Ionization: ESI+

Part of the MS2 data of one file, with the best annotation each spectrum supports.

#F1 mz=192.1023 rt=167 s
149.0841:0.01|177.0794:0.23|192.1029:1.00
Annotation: Composition C11H14NO2+; not identified further. Possibly formed in the source. (p = 0.99).
Peaks: 177.0794: C10H11NO2+•; 192.1029: precursor

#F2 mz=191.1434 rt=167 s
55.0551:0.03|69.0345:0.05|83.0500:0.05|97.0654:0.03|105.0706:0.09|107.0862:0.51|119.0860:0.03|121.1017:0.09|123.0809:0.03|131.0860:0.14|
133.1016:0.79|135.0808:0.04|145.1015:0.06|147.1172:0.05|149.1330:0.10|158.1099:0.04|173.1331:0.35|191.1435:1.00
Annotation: Composition C13H19O+; not identified further. (p = 1.00).
Peaks: 55.0551: C4H7+; 69.0345: C4H5O+; 83.0500: C5H7O+; 97.0654: C6H9O+ (loss of C7H10); 105.0706: C8H9+ (loss of C5H10O); 107.0862: C8H11+ (loss of C5H8O); 119.0860: C9H11+ (loss of C4H8O); 121.1017: C9H13+ (loss of C4H6O); 123.0809: C8H11O+ (loss of C5H8); 131.0860: C10H11+ (loss of C3H8O); 133.1016: C10H13+ (loss of C3H6O); 135.0808: C9H11O+ (loss of C4H8); 145.1015: C11H13+ (loss of C2H6O); 147.1172: C11H15+ (loss of C2H4O); 149.1330: C11H17+ (loss of C2H2O); 173.1331: C13H17+ (loss of H2O); 191.1435: precursor

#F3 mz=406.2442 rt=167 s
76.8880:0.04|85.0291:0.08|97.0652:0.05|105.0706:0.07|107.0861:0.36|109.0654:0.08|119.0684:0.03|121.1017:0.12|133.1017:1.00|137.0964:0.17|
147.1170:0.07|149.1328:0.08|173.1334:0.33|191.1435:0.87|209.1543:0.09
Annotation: Likely formula C19H32O8 ([M+NH4]+, ion C19H36NO8+). Likely class: Prenol lipids. (p = 0.96).
Peaks: 85.0291: C4H5O2+; 97.0652: C6H9O+; 105.0706: C8H9+; 107.0861: C8H11+; 109.0654: C7H9O+; 121.1017: C9H13+; 133.1017: C10H13+; 137.0964: C9H13O+; 147.1170: C11H15+; 149.1328: C11H17+; 173.1334: C13H17+; 191.1435: C13H19O+; 209.1543: C13H21O2+

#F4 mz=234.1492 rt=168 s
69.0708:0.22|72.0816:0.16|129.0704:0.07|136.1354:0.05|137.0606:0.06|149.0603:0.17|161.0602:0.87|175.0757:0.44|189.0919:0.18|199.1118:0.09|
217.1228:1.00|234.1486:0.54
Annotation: Composition C14H20NO2+; not identified further. (p = 0.97).
Peaks: 69.0708: C5H9+; 72.0816: C4H10N+; 129.0704: C10H9+; 137.0606: C8H9O2+ (loss of C6H11N); 149.0603: C9H9O2+ (loss of C5H11N); 161.0602: C10H9O2+ (loss of C4H11N); 175.0757: C11H11O2+ (loss of C3H9N); 189.0919: C12H13O2+ (loss of C2H7N); 199.1118: C14H15O+ (loss of H2O + NH3); 217.1228: C14H17O2+ (loss of NH3); 234.1486: precursor

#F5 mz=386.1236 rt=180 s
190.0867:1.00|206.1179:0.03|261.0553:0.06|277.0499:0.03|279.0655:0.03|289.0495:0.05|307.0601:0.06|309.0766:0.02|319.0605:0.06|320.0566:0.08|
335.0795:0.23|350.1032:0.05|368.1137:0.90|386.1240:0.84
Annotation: Likely formula C20H19NO7 ([M+H]+, ion C20H20NO7+). (p = 1.00).
Chance of each structure for C20H19NO7 [M+H]+: CN1CCc2cc3c(cc2C1C(O)c1ccc2c(c1C(=O)O)OCO2)OCO3: 43%; CN1CCc2cc3c(cc2C1Cc1c(O)cc2c(c1C(=O)O)OCO2)OCO3 (in silico): 4%; not listed: 53%
Peaks: 190.0867: C11H12NO2+; 261.0553: C17H9O3+; 307.0601: C18H11O5+ (loss of C2H9NO2); 319.0605: C19H11O5+ (loss of CH9NO2); 320.0566: C18H10NO5+ (loss of C2H10O2); 335.0795: C19H13NO5+•; 350.1032: C20H16NO5+ (loss of 2 H2O); 368.1137: C20H18NO6+ (loss of H2O); 386.1240: precursor

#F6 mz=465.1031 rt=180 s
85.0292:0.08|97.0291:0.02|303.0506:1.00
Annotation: Hyperoside, C21H20O12, [M+H]+, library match (level 2). SMILES O=c1c(OC2OC(CO)C(O)C(O)C2O)c(-c2ccc(O)c(O)c2)oc2cc(O)cc(O)c12 Ambiguous: Isoquercitroside (O=c1c(OC2OC(C(O)CO)C(O)C2O)c(-c2ccc(O)c(O)c2)oc2cc(O)cc(O)c12) fits too. Belongs to Flavonoids.
Peaks: 85.0292: C4H5O2+; 97.0291: C5H5O2+; 303.0506: C15H11O7+

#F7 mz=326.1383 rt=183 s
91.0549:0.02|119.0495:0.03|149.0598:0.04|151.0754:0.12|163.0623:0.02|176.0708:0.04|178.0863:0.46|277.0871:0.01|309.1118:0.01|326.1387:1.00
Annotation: Composition C19H20NO4+; not identified further. Likely class: Protoberberine alkaloids and derivatives. (p = 1.00).
Peaks: 91.0549: C7H7+; 119.0495: C8H7O+; 149.0598: C9H9O2+; 151.0754: C9H11O2+; 176.0708: C10H10NO2+; 178.0863: C10H12NO2+; 326.1387: precursor

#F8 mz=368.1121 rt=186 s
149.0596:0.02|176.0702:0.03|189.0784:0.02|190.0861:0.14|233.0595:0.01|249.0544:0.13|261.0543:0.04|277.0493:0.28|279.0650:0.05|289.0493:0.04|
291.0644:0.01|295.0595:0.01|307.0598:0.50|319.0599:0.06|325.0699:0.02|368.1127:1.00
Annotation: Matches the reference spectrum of Bicuculline. Formula C20H17NO6, ion [M+H]+, structure CN1CCc2cc3c(cc2C1C1OC(=O)c2c1ccc1c2OCO1)OCO3. Regioisomers cannot be ruled out by MS2. (Alkaloids and derivatives > Phthalide isoquinolines).
Peaks: 149.0596: C9H9O2+; 176.0702: C10H10NO2+; 190.0861: C11H12NO2+ (piece *C1c2cc3c(cc2CCN1C)OCO3); 249.0544: C16H9O3+; 261.0543: C17H9O3+; 277.0493: C17H9O4+ (loss of C3H9NO2); 279.0650: C17H11O4+ (loss of C3H7NO2); 307.0598: C18H11O5+ (loss of C2H7NO); 319.0599: C19H11O5+ (loss of CH7NO); 368.1127: precursor

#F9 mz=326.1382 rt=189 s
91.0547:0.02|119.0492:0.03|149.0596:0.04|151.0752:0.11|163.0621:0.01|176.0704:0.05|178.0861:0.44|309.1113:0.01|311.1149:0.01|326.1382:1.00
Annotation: Likely formula C19H19NO4 ([M+H]+, ion C19H20NO4+). Likely class: Protoberberine alkaloids and derivatives. (p = 0.97).
Chance of each structure for C19H19NO4 [M+H]+: Cheilanthifoline, COc1cc2c(cc1O)C1Cc3ccc4c(c3CN1CC2)OCO4: 24%; HY-N5109, COc1cc2c(cc1O)CCN1Cc3c(ccc4c3OCO4)CC21: 21%; COc1cc2c(cc1O)C1Cc3c(cc4cc3OCO4)CN1CC2: 4%; COc1cc2c(cc1O)C1Cc3cc4c(cc3CN1CC2)OCO4: 4%; not listed: 47%
Peaks: 91.0547: C7H7+; 119.0492: C8H7O+; 149.0596: C9H9O2+; 151.0752: C9H11O2+; 176.0704: C10H10NO2+; 178.0861: C10H12NO2+; 326.1382: precursor

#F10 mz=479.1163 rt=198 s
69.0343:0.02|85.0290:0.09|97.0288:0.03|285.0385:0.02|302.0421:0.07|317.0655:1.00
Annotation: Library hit: Isorhamnetin-3-O-glucoside; C22H22O12; [M+H]+; COc1cc(-c2oc3cc(O)cc(O)c3c(=O)c2OC2OC(CO)C(O)C(O)C2O)ccc1O. Alternative with the same formula: Rhamnetin 3-galactoside (COc1cc(O)c2c(=O)c(OC3OC(CO)C(O)C(O)C3O)c(-c3ccc(O)c(O)c3)oc2c1). (Flavonoids).
Peaks: 85.0290: C4H5O2+; 97.0288: C5H5O2+; 317.0655: C16H13O7+

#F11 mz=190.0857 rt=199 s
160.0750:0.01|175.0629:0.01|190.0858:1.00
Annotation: Composition C11H12NO2+; not identified further. Possibly formed in the source. (p = 0.97).
Peaks: 175.0629: C10H9NO2+•; 190.0858: precursor

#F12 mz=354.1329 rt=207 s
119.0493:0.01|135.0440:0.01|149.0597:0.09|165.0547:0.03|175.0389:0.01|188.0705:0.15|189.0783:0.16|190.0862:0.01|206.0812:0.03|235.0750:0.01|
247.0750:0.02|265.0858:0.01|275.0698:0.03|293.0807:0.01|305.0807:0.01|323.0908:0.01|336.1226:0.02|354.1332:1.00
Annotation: [M+H]+ of Protopine (C20H19NO5); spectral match. CN1CCc2cc3c(cc2C(=O)Cc2ccc4c(c2C1)OCO4)OCO3 The spectrum does not separate it from 3-methyl-8,10,20,22-tetraoxa-3-azapentacyclo[15.7.0.0,.0,.0,]tetracosa-1(17),5,7(11),12,18,23-hexaen-14-one (CN1Cc2cc3c(cc2CCC(=O)c2cc4c(cc2C1)OCO4)OCO3). (Protopine alkaloids).
Peaks: 135.0440: C8H7O2+; 149.0597: C9H9O2+; 165.0547: C9H9O3+; 175.0389: C10H7O3+; 188.0705: C11H10NO2+; 189.0783: C11H11NO2+•; 190.0862: C11H12NO2+; 206.0812: C11H12NO3+; 247.0750: C17H11O2+; 265.0858: C17H13O3+ (loss of C3H7NO2); 275.0698: C18H11O3+ (loss of C2H9NO2); 293.0807: C18H13O4+ (loss of C2H7NO); 305.0807: C19H13O4+ (loss of CH7NO); 336.1226: C20H18NO4+ (loss of H2O); 354.1332: precursor

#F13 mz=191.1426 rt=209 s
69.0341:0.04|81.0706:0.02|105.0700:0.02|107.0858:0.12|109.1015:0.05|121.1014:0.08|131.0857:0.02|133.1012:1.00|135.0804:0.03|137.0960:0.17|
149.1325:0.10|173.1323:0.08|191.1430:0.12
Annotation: Composition C13H19O+; not identified further. (p = 1.00).
Peaks: 107.0858: C8H11+ (loss of C5H8O); 109.1015: C8H13+ (loss of C5H6O); 121.1014: C9H13+ (loss of C4H6O); 133.1012: C10H13+ (loss of C3H6O); 137.0960: C9H13O+ (loss of C4H6); 149.1325: C11H17+ (loss of C2H2O); 173.1323: C13H17+ (loss of H2O); 191.1430: precursor

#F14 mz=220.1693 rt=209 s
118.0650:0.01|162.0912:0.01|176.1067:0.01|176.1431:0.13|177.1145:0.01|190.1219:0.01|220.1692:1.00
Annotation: Likely formula C14H21NO ([M+H]+, ion C14H22NO+). (p = 0.97).
Chance of each structure for C14H21NO [M+H]+: 4-(4-butylphenyl)morpholine, CCCCc1ccc(N2CCOCC2)cc1: 14%; 4-[4-(2-methylpropyl)phenyl]morpholine, CC(C)Cc1ccc(N2CCOCC2)cc1: 5%; 4-[3-(2-methylpropyl)phenyl]morpholine, CC(C)Cc1cccc(N2CCOCC2)c1: 4%; not listed: 77%
Peaks: 118.0650: C8H8N+; 162.0912: C10H12NO+ (loss of C4H10); 176.1067: C11H14NO+ (loss of C3H8); 176.1431: C12H18N+ (loss of C2H4O); 220.1692: precursor

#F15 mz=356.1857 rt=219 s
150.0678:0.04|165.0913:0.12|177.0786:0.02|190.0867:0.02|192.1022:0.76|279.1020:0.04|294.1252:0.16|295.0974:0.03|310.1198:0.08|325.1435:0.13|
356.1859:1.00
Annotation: Formula C21H25NO4, ion [M+H]+. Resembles Tetrahydropalmatine (COc1cc2c(cc1OC)C1Cc3ccc(OC)c(OC)c3CN1CC2) but not peak for peak; possibly an isomer. Class: Protoberberine alkaloids and derivatives.
Peaks: 165.0913: C10H13O2+; 190.0867: C11H12NO2+; 192.1022: C11H14NO2+; 356.1859: precursor

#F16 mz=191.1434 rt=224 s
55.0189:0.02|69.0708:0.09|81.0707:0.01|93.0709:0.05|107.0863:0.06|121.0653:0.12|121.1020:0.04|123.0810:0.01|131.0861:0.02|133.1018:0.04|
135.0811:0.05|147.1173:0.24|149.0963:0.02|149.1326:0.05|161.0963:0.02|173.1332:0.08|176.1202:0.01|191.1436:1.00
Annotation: Composition C13H19O+; not identified further. (p = 1.00).
Chance of each structure: 4-[(E)-but-2-enylidene]-3,5,5-trimethylcyclohex-2-en-1-one, CC=CC=C1C(C)=CC(=O)CC1(C)C as [M+H]+: 6%; 4-Oxo-.beta.-isodamascol, C=C(C)C(O)C1=C(C)C(=O)CCC1(C)C as [M+H-H2O]+: 4%; CC12C=CC(=O)CC1C(C)(C)C(O)CC2 as [M+H-H2O]+: 3%; not listed: 87%
Peaks: 55.0189: C3H3O+; 69.0708: C5H9+; 81.0707: C6H9+; 93.0709: C7H9+ (loss of C6H10O); 107.0863: C8H11+ (loss of C5H8O); 121.0653: C8H9O+ (loss of C5H10); 121.1020: C9H13+ (loss of C4H6O); 123.0810: C8H11O+ (loss of C5H8); 131.0861: C10H11+ (loss of C3H8O); 133.1018: C10H13+ (loss of C3H6O); 135.0811: C9H11O+ (loss of C4H8); 147.1173: C11H15+ (loss of C2H4O); 149.0963: C10H13O+ (loss of C3H6); 149.1326: C11H17+ (loss of C2H2O); 161.0963: C11H13O+ (loss of C2H6); 173.1332: C13H17+ (loss of H2O); 191.1436: precursor

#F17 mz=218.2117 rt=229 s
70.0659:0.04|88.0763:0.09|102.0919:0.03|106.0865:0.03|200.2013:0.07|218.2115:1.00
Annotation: Composition C12H28NO2+; not identified further. (p = 1.00).
Peaks: 200.2013: C12H26NO+ (loss of H2O); 218.2115: precursor

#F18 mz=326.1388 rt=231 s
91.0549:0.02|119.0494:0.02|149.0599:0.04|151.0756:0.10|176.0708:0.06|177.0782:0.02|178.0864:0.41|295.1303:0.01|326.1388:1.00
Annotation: Composition C19H20NO4+; not identified further. Likely class: Protoberberine alkaloids and derivatives. (p = 1.00).
Peaks: 91.0549: C7H7+; 119.0494: C8H7O+; 149.0599: C9H9O2+; 151.0756: C9H11O2+; 176.0708: C10H10NO2+; 178.0864: C10H12NO2+; 326.1388: precursor

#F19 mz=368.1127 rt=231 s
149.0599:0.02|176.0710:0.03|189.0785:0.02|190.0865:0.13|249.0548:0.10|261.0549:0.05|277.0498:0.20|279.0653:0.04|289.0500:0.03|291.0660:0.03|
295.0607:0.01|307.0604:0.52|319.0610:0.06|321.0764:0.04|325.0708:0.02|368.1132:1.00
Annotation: C20H17NO6, seen as [M+H]+. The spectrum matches Bicuculline, c12ccc3c(c1C(=O)OC2C1c2cc4c(cc2CCN1C)OCO4)OCO3 (MSI level 2). Compound class: Phthalide isoquinolines.
Peaks: 149.0599: C9H9O2+; 176.0710: C10H10NO2+; 190.0865: C11H12NO2+ (piece *C1c2cc3c(cc2CCN1C)OCO3); 249.0548: C16H9O3+; 261.0549: C17H9O3+; 277.0498: C17H9O4+ (loss of C3H9NO2); 279.0653: C17H11O4+ (loss of C3H7NO2); 291.0660: C18H11O4+ (loss of C2H7NO2); 295.0607: C17H11O5+ (loss of C3H7NO); 307.0604: C18H11O5+ (loss of C2H7NO); 319.0610: C19H11O5+ (loss of CH7NO); 325.0708: C18H13O6+ (loss of C2H5N); 368.1132: precursor

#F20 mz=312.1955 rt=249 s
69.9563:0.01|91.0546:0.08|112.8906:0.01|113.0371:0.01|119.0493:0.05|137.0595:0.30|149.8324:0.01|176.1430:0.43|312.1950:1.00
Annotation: Composition C20H26NO2+; not identified further. (p = 0.99).
Peaks: 91.0546: C7H7+; 119.0493: C8H7O+; 137.0595: C8H9O2+; 176.1430: C12H18N+; 312.1950: precursor

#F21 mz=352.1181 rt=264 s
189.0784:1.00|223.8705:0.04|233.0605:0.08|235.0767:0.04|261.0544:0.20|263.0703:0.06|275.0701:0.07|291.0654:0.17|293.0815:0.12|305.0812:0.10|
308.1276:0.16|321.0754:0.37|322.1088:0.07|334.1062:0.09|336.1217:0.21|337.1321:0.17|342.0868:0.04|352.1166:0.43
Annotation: Composition C20H18NO5+; not identified further. (p = 1.00).
Peaks: 189.0784: C11H11NO2+•; 233.0605: C16H9O2+; 235.0767: C16H11O2+; 261.0544: C17H9O3+ (loss of C3H9NO2); 263.0703: C17H11O3+ (loss of C3H7NO2); 275.0701: C18H11O3+ (loss of C2H7NO2); 291.0654: C18H11O4+ (loss of C2H7NO); 293.0815: C18H13O4+ (loss of C2H5NO); 305.0812: C19H13O4+ (loss of CH5NO); 321.0754: C19H13O5+ (loss of CH5N); 322.1088: C19H16NO4+ (loss of CH2O); 352.1166: precursor

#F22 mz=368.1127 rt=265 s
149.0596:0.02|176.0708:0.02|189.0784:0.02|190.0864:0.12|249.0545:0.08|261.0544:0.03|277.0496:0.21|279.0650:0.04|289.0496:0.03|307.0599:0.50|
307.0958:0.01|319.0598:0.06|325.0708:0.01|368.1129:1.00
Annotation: Putatively Bicuculline (C20H17NO6, [M+H]+): CN1CCc2cc3c(cc2C1C1OC(=O)c2c1ccc1c2OCO1)OCO3. Compound class: Phthalide isoquinolines.
Peaks: 149.0596: C9H9O2+; 176.0708: C10H10NO2+; 190.0864: C11H12NO2+ (piece *C1c2cc3c(cc2CCN1C)OCO3); 249.0545: C16H9O3+; 261.0544: C17H9O3+; 277.0496: C17H9O4+ (loss of C3H9NO2); 279.0650: C17H11O4+ (loss of C3H7NO2); 307.0599: C18H11O5+ (loss of C2H7NO); 319.0598: C19H11O5+ (loss of CH7NO); 325.0708: C18H13O6+ (loss of C2H5N); 368.1129: precursor

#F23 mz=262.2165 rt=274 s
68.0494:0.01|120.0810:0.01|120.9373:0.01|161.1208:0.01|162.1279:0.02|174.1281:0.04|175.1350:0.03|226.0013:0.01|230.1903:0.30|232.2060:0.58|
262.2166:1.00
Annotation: Likely formula C17H27NO ([M+H]+, ion C17H28NO+). (p = 0.70).
Peaks: 174.1281: C12H16N+ (loss of C5H12O); 230.1903: C16H24N+ (loss of CH4O); 232.2060: C16H26N+ (loss of CH2O); 262.2166: precursor

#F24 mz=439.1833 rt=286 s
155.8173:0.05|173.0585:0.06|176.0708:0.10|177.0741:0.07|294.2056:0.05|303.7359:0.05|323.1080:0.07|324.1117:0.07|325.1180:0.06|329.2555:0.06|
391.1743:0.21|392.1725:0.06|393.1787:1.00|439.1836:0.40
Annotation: No confident match or formula.

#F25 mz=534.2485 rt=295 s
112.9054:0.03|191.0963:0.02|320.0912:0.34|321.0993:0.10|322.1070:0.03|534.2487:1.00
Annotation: No annotation.

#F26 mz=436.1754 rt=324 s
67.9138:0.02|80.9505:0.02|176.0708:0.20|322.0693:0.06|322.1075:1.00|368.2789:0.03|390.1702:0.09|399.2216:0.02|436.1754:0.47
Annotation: Composition C25H26NO6+; not identified further. Likely class: Protoberberine alkaloids and derivatives. (p = 0.94).
Peaks: 176.0708: C10H10NO2+; 322.1075: C19H16NO4+; 390.1702: C24H24NO4+ (loss of CH2O2); 436.1754: precursor

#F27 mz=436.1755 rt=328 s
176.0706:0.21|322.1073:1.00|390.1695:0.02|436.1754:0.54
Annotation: Composition C25H26NO6+; not identified further. Likely class: Protoberberine alkaloids and derivatives. (p = 0.94).
Peaks: 176.0706: C10H10NO2+; 322.1073: C19H16NO4+; 436.1754: precursor

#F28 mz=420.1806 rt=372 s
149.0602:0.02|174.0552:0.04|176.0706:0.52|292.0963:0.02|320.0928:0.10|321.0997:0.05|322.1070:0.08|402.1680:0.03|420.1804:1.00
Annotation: Tentative composition C25H26NO5+. (p = 0.83).
Peaks: 174.0552: C10H8NO2+; 176.0706: C10H10NO2+; 320.0928: C19H14NO4+; 321.0997: C19H15NO4+•; 322.1070: C19H16NO4+ (loss of C6H10O); 420.1804: precursor

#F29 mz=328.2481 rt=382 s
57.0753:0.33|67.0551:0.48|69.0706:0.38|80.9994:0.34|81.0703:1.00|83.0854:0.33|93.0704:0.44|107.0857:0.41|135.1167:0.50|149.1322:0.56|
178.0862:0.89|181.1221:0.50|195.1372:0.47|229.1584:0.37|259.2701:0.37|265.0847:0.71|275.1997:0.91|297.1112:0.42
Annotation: Composition C18H34NO4+; not identified further. (p = 0.94).
Peaks: 67.0551: C5H7+; 69.0706: C5H9+; 81.0703: C6H9+; 83.0854: C6H11+; 93.0704: C7H9+; 107.0857: C8H11+; 135.1167: C10H15+; 149.1322: C11H17+; 178.0862: C10H12NO2+; 181.1221: C11H17O2+; 229.1584: C16H21O+ (loss of C2H13NO3)
